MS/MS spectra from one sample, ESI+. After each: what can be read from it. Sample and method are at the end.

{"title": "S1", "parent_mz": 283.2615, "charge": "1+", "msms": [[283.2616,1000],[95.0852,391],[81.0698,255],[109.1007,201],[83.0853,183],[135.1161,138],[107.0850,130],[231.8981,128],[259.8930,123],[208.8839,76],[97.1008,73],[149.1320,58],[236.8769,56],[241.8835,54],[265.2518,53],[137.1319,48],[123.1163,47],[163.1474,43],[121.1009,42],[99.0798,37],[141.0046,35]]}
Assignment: Composition C18H35O2+; not identified further. (p = 1.00). Eluted at 11.0 min.
Annotated peaks: 81.0698 C6H9+; 83.0853 C6H11+; 95.0852 C7H11+ (loss of C11H24O2); 97.1008 C7H13+ (loss of C11H22O2); 99.0798 C6H11O+ (loss of C12H24O); 107.0850 C8H11+ (loss of C10H24O2); 109.1007 C8H13+ (loss of C10H22O2); 121.1009 C9H13+ (loss of C9H22O2); 123.1163 C9H15+ (loss of C9H20O2); 135.1161 C10H15+ (loss of C8H20O2); 137.1319 C10H17+ (loss of C8H18O2); 149.1320 C11H17+ (loss of C7H18O2); 265.2518 C18H33O+ (loss of H2O); 283.2616 precursor

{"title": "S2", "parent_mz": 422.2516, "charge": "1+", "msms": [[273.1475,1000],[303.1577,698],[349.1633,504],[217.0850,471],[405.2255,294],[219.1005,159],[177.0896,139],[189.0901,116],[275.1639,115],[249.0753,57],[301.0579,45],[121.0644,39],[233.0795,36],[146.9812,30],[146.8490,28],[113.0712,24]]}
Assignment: Ion C23H36NO6+, likely [M+NH4]+ of C23H32O6; structure open. (p = 0.88). Eluted at 10.5 min.
Annotated peaks: 177.0896 C11H13O2+; 189.0901 C12H13O2+; 217.0850 C13H13O3+; 219.1005 C13H15O3+; 249.0753 C13H13O5+ (loss of C10H23NO); 273.1475 C17H21O3+ (loss of C6H15NO3); 275.1639 C17H23O3+ (loss of C6H13NO3); 303.1577 C18H23O4+ (loss of C5H13NO2); 349.1633 C19H25O6+ (loss of C4H11N); 405.2255 C23H33O6+ (loss of NH3)

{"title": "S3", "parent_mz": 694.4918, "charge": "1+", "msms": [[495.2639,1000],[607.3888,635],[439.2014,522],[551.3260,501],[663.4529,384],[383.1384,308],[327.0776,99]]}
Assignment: No confident match or formula. Eluted at 10.8 min.

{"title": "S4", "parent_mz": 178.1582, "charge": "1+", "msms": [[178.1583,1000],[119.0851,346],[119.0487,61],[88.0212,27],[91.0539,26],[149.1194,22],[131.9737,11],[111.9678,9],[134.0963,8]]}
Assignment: Composition C12H20N+; not identified further. (p = 0.99). Eluted at 13.2 min.
Annotated peaks: 91.0539 C7H7+ (loss of C5H13N); 119.0851 C9H11+ (loss of C3H9N); 178.1583 precursor

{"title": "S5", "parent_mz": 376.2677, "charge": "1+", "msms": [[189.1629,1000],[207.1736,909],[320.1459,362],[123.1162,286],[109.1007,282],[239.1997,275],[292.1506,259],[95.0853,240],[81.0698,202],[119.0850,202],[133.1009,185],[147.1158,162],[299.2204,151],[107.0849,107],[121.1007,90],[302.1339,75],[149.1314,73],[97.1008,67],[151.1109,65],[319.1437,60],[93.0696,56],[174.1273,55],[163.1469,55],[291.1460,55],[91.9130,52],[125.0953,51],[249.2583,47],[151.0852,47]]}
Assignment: Ion C19H38NO6+, likely [M+NH4]+ of C19H34O6; structure open. (p = 0.96). Eluted at 10.6 min.
Annotated peaks: 81.0698 C6H9+; 93.0696 C7H9+; 95.0853 C7H11+; 97.1008 C7H13+; 107.0849 C8H11+; 109.1007 C8H13+; 119.0850 C9H11+; 121.1007 C9H13+; 123.1162 C9H15+; 125.0953 C8H13O+; 133.1009 C10H13+; 147.1158 C11H15+; 149.1314 C11H17+; 151.1109 C10H15O+; 163.1469 C12H19+; 174.1273 C12H16N+; 189.1629 C14H21+ (loss of C5H17NO6); 239.1997 C15H27O2+ (loss of C4H11NO4); 299.2204 C17H31O4+ (loss of C2H7NO2)

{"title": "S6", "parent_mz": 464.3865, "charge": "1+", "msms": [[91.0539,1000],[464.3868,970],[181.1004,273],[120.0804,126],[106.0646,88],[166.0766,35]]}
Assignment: Composition C32H50NO+; not identified further. (p = 1.00). Eluted at 11.9 min.
Annotated peaks: 91.0539 C7H7+; 106.0646 C7H8N+; 120.0804 C8H10N+; 181.1004 C14H13+; 464.3868 precursor

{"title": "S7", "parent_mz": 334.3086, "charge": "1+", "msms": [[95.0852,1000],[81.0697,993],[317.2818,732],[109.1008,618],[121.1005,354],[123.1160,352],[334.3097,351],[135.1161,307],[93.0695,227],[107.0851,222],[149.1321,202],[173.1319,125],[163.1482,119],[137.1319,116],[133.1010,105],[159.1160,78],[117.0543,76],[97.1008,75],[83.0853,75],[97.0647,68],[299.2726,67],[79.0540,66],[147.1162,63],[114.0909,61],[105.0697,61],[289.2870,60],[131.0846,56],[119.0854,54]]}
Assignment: Composition C22H40NO+; not identified further. (p = 1.00). Eluted at 11.4 min.
Annotated peaks: 79.0540 C6H7+; 81.0697 C6H9+; 83.0853 C6H11+; 93.0695 C7H9+; 95.0852 C7H11+; 97.0647 C6H9O+; 97.1008 C7H13+; 105.0697 C8H9+; 107.0851 C8H11+; 109.1008 C8H13+; 114.0909 C6H12NO+; 119.0854 C9H11+; 121.1005 C9H13+; 123.1160 C9H15+; 131.0846 C10H11+; 133.1010 C10H13+; 135.1161 C10H15+ (loss of C12H25NO); 137.1319 C10H17+ (loss of C12H23NO); 147.1162 C11H15+ (loss of C11H25NO); 149.1321 C11H17+ (loss of C11H23NO); 159.1160 C12H15+ (loss of C10H25NO); 163.1482 C12H19+ (loss of C10H21NO); 173.1319 C13H17+ (loss of C9H23NO); 289.2870 C21H37+ (loss of CH3NO); 299.2726 C22H35+ (loss of H2O + NH3); 317.2818 C22H37O+ (loss of NH3); 334.3097 precursor

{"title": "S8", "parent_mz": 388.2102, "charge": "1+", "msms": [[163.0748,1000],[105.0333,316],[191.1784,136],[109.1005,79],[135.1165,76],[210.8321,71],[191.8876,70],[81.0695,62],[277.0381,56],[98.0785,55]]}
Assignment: Composition C22H30NO5+; not identified further. (p = 0.99). Eluted at 10.4 min.
Annotated peaks: 81.0695 C6H9+; 105.0333 C7H5O+; 109.1005 C8H13+; 135.1165 C10H15+; 163.0748 C10H11O2+; 191.1784 C14H23+ (loss of C8H7NO5)

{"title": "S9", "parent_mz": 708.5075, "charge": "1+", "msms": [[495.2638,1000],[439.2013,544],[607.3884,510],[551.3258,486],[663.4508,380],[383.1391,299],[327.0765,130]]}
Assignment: Unassigned. Eluted at 10.9 min.

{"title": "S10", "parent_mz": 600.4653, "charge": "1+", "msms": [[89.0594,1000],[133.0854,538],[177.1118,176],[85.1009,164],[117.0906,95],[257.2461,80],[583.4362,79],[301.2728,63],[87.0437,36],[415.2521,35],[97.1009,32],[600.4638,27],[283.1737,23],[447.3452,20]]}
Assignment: Ion C30H66NO10+, likely [M+NH4]+ of C30H62O10; structure open. (p = 0.96). Eluted at 10.8 min.
Annotated peaks: 85.1009 C6H13+; 89.0594 C4H9O2+; 117.0906 C6H13O2+; 133.0854 C6H13O3+; 177.1118 C8H17O4+; 257.2461 C16H33O2+; 301.2728 C18H37O3+; 600.4638 precursor
Chance of each structure for C30H62O10 [M+NH4]+: CCCCCCCCCCOCC(C)OCC(C)OCCOCCOCCOCCOCCOCCOCCO, p=51%; Polidocanol, CCCCCCCCCCCCOCCOCCOCCOCCOCCOCCOCCOCCOCCO, p=3%; none of these, p=46%

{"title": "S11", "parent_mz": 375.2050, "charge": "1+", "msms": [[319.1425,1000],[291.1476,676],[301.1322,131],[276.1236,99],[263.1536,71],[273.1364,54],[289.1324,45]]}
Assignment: Ion C24H27N2O2+, likely [M+H]+ of C24H26N2O2; structure open. (p = 0.76). Eluted at 10.6 min.
Annotated peaks: 263.1536 C18H19N2+ (loss of C6H8O2); 289.1324 C19H17N2O+ (loss of C5H10O); 291.1476 C19H19N2O+ (loss of C5H8O); 301.1322 C20H17N2O+ (loss of C4H10O); 319.1425 C20H19N2O2+ (loss of C4H8)

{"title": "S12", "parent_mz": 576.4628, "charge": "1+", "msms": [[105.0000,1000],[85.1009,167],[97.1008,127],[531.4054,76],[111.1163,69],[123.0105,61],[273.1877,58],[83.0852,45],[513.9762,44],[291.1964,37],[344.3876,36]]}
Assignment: Composition C32H66NO5S+; not identified further. (p = 0.96). Eluted at 11.3 min.
Annotated peaks: 83.0852 C6H11+; 85.1009 C6H13+; 97.1008 C7H13+; 105.0000 C3H5O2S+; 111.1163 C8H15+; 123.0105 C3H7O3S+; 273.1877 C15H29O2S+; 531.4054 C30H59O5S+ (loss of C2H7N)

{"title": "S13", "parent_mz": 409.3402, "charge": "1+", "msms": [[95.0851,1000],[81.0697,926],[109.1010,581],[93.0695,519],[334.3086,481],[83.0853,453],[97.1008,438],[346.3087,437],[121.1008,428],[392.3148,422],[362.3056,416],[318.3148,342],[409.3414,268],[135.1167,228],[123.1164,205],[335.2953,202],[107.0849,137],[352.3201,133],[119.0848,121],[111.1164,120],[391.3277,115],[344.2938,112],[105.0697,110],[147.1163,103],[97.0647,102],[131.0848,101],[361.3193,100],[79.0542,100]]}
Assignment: Composition C24H45N2O3+; not identified further. (p = 0.99). Eluted at 12.5 min.
Annotated peaks: 79.0542 C6H7+; 81.0697 C6H9+; 83.0853 C6H11+; 93.0695 C7H9+; 95.0851 C7H11+; 97.0647 C6H9O+; 97.1008 C7H13+; 105.0697 C8H9+; 107.0849 C8H11+; 109.1010 C8H13+; 111.1164 C8H15+; 119.0848 C9H11+; 121.1008 C9H13+; 123.1164 C9H15+; 131.0848 C10H11+; 135.1167 C10H15+; 147.1163 C11H15+; 318.3148 C22H40N+ (loss of C2H5NO3); 334.3086 C22H40NO+ (loss of C2H5NO2); 344.2938 C23H38NO+ (loss of CH7NO2); 346.3087 C23H40NO+ (loss of CH5NO2); 352.3201 C22H42NO2+ (loss of C2H3NO); 361.3193 C23H41N2O+ (loss of CH4O2); 392.3148 C24H42NO3+ (loss of NH3); 409.3414 precursor

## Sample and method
Source given for the study: environmental samples
Mass spectrometer: Q Exactive
Study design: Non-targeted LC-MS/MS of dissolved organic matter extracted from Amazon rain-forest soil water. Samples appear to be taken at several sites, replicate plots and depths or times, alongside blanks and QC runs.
Setting: Amazon rain-forest soil
Method: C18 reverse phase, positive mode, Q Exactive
Extract: solid phase extraction (PPL), methanol
Material: soil dissolved organic matter
Data set: Soil DOM
Accession: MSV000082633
